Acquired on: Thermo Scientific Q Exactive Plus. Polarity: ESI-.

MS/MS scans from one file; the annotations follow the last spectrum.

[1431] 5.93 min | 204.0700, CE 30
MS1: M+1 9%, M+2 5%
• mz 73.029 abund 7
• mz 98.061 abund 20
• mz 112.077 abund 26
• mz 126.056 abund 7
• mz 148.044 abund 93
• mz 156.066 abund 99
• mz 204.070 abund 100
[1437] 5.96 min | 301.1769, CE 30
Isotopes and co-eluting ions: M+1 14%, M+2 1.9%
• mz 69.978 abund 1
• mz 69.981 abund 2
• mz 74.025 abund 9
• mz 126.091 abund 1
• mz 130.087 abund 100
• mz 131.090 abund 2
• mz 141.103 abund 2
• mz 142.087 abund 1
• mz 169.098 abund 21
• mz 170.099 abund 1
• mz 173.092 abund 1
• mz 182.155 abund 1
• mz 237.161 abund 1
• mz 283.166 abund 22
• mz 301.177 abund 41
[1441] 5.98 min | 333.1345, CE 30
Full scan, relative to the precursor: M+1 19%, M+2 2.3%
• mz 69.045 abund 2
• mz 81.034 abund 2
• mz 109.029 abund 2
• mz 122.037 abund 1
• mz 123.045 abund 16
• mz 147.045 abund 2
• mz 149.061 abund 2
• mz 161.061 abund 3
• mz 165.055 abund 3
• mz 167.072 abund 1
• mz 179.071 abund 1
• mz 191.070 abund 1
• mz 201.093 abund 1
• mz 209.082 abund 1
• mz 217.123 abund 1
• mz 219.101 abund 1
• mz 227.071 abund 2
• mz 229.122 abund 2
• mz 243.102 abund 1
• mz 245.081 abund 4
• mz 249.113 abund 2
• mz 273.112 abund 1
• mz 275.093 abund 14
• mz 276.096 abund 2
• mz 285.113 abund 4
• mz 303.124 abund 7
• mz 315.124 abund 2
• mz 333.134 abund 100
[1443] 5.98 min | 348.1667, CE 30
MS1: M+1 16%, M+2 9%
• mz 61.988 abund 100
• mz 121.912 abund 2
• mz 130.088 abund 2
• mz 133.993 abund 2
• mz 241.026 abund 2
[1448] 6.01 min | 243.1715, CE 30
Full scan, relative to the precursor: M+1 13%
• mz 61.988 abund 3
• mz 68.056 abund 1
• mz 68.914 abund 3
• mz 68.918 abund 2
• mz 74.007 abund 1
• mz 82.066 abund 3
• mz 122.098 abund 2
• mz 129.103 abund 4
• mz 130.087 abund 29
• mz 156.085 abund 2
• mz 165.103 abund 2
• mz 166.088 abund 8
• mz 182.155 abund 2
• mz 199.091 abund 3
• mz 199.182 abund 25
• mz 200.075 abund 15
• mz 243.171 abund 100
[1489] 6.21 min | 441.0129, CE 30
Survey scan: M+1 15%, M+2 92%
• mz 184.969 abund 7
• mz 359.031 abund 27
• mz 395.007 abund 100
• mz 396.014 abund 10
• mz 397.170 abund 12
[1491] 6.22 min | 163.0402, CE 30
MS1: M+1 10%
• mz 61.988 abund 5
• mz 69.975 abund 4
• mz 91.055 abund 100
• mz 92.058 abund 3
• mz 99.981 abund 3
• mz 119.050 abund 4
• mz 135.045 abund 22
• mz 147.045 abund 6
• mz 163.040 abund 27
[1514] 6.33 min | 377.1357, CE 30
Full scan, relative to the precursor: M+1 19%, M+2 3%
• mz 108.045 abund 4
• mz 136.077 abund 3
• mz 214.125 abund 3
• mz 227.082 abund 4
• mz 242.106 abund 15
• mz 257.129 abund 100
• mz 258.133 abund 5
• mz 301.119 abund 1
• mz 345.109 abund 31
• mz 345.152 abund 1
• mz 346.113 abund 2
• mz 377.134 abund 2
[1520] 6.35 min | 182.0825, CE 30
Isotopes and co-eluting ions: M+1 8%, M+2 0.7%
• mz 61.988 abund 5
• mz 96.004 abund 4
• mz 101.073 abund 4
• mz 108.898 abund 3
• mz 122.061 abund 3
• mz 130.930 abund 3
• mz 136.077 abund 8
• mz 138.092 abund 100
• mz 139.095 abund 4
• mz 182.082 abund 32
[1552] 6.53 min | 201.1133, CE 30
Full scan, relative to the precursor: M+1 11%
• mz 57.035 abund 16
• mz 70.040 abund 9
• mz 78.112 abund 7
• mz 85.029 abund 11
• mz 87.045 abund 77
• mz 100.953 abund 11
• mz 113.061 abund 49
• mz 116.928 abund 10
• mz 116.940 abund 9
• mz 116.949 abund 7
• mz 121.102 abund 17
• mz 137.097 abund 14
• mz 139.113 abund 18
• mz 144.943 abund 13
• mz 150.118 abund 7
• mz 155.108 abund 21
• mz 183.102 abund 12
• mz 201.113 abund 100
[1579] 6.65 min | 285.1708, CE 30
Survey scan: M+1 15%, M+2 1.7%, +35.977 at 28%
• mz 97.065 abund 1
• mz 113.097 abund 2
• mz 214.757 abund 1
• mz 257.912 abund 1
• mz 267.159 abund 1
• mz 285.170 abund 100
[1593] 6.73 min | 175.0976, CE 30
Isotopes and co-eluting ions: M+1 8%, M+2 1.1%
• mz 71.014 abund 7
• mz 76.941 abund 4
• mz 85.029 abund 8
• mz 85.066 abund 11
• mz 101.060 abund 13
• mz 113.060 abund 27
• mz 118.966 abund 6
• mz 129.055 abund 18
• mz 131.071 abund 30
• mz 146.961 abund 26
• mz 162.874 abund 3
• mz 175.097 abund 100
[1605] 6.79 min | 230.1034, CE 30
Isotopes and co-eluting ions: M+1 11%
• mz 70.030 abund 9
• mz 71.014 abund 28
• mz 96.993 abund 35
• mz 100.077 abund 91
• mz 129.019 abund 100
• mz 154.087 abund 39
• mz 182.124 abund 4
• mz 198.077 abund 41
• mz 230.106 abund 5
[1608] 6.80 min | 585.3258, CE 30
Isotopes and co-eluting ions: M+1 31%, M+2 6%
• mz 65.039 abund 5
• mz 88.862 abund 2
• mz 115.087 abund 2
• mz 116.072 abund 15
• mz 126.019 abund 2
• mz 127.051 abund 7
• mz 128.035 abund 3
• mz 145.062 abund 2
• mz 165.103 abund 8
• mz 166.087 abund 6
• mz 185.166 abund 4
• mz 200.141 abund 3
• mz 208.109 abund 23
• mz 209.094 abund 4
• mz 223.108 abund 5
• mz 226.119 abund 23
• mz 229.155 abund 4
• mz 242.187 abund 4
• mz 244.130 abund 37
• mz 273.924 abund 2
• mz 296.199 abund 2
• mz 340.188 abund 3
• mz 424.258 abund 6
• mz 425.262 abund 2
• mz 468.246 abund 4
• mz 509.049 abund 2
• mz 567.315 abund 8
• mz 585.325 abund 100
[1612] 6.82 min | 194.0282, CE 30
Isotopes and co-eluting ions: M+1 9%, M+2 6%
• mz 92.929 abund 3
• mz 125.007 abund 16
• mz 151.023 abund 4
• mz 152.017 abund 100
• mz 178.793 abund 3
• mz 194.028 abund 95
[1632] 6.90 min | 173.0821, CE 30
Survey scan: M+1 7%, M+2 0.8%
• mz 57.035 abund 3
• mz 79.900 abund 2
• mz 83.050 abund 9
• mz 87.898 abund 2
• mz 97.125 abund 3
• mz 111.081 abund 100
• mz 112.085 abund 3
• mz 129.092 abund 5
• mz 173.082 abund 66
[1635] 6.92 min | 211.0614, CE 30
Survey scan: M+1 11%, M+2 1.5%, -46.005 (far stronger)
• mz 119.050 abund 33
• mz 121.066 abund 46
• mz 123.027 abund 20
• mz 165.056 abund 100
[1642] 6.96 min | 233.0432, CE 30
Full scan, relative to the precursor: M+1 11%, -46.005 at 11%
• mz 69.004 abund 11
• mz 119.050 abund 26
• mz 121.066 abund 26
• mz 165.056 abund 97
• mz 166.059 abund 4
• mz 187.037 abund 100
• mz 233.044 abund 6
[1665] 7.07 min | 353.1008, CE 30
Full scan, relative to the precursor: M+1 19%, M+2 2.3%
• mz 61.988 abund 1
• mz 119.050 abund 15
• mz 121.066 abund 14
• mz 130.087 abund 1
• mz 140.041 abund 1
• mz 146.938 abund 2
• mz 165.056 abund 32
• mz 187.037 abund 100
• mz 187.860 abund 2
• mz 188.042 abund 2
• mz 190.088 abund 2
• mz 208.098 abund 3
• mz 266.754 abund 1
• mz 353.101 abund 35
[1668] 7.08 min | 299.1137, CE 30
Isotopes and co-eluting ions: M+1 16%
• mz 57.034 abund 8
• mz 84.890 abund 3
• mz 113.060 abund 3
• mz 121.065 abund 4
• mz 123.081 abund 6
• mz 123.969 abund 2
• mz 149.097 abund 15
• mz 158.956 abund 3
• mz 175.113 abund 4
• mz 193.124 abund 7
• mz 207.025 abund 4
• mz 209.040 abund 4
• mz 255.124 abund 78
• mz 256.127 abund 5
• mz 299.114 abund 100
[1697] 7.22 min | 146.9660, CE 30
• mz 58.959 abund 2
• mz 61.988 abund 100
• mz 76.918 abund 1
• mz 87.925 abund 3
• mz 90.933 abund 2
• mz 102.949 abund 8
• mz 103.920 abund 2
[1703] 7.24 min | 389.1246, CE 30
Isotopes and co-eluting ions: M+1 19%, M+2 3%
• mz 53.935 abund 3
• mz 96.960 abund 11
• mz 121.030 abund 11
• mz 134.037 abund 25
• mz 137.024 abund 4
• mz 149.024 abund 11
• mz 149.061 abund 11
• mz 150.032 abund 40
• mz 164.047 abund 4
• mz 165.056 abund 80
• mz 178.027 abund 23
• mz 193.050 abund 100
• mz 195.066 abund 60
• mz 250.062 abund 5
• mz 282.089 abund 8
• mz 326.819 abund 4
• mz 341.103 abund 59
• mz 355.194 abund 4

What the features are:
1431 (204.0700): Composition C8H14NO3S-; not identified further.
1437 (301.1769): Fragment formulas: 283.166 C14H23N2O4-, 130.087 C6H12NO2-. Ion C14H25N2O5-, likely [M-H]- of C14H26N2O5; structure open.
1441 (333.1345): Ion C18H21O6-, likely [M-H]- of C18H22O6; structure open.
Structure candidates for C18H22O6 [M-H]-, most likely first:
  OCC(Cc1cc(O)cc(O)c1)C(CO)Cc1cc(O)cc(O)c1 (in silico), p=0.16
  none of these, p=0.84
1443 (348.1667): Composition C15H26NO8-; not identified further.
1448 (243.1715): Composition C12H23N2O3-; not identified further.
1489 (441.0129): Composition C13H20Cl3O10-; not identified further.
1491 (163.0402): Peaks explained: 135.045 C8H7O2-, 119.050 C8H7O-, 91.055 C7H7-. Ion C9H7O3-, likely [M-H]- of C9H8O3; structure open.
Structure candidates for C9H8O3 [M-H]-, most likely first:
  Phenylpyruvic acid, O=C(O)C(=O)Cc1ccccc1, p=0.25
  hydroxy cinnamate, O=C(C=Cc1ccccc1)OO, p=0.04
  none of these, p=0.71
1514 (377.1357): Main product ions: 345.109 C17H17N2O6-, 257.129 C15H17N2O2-. Ion formula probably C18H21N2O7-.
1520 (182.0825): Main product ions: 138.092 C8H12NO-, 136.077 C8H10NO-. Composition C9H12NO3-; not identified further.
1552 (201.1133): Peaks explained: 113.061 C6H9O2-, 87.045 C4H7O2-. Composition C10H17O4-; not identified further. Class: Fatty Acyls.
1579 (285.1708): Fragments: 113.097 C7H13O-, 97.065 C6H9O-. Composition C15H25O5-; not identified further.
1593 (175.0976): Composition C8H15O4-; not identified further.
1605 (230.1034): Composition C10H16NO5-; not identified further.
1608 (585.3258): Ion C26H45N6O9-, likely [M-H]- of C26H46N6O9; structure open. Class: Carboxylic acids and derivatives.
1612 (194.0282): Fragment formulas: 152.017 C7H6NOS-, 125.007 C6H5OS-. Ion C9H8NO2S-, likely [M-H]- of C9H9NO2S; structure open.
1632 (173.0821): The precursor loses CO2 (carbon dioxide) to 129.092. [M-H]- of Suberic acid (C8H14O4); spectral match. O=C(O)CCCCCCC(=O)O Lipid shorthand: FA 8:1;O2.
1635 (211.0614): Composition C10H11O5-; not identified further.
1642 (233.0432): Composition C10H10NaO5-; not identified further. This ion alone may not settle the call.
1665 (353.1008): Composition C18H18NaO6-; not identified further. This ion alone may not settle the call.
1668 (299.1137): Ion C14H19O7-, likely [M-H]- of C14H20O7; structure open.
1697 (146.9660): Unassigned.
1703 (389.1246): Peaks explained: 341.103 C19H17O6-, 195.066 C10H11O4-, 193.050 C10H9O4-, 165.056 C9H9O3-, 149.061 C9H9O2-, 121.030 C7H5O2-. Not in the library, but it fragments like 3-methoxy-4-[2-methoxy-4-(1,2,3-trihydroxypropyl)phenoxy]benzoic acid (COc1cc(C(=O)O)ccc1Oc1ccc(C(O)C(O)CO)cc1OC) offset by +26.0157 = +C2H2. Formula C20H22O8, [M-H]-. Most simply C2H2 more (two carbons and a double bond), position undetermined. The formula is firmer than the structure.
